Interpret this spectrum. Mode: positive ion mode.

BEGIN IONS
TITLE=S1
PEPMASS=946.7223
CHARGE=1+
219.1749 5 C15H23O+
252.2690 9 C17H34N+
264.2691 100 C18H34N+
282.2797 12 C18H36NO+
339.2899 16 C21H39O3+
604.6048 6 C40H78NO2+
END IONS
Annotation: Likely formula C52H99NO13 ([M+H]+, ion C52H100NO13+). Class: Sphingolipids. Confidence 0.97. RT 14.0 min. Collision energy 27.5.

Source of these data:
Species: Homo sapiens
MS platform: Thermo Q Exactive Orbitrap
Preparation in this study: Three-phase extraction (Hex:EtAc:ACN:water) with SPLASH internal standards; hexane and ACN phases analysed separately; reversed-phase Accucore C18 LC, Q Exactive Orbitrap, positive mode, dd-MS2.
Sample: material: adipose tissue; extract: acetonitrile phase (polar lipids); clinical group: healthy; sample source: Abdominal WAT; extraction phase: ACN
Title: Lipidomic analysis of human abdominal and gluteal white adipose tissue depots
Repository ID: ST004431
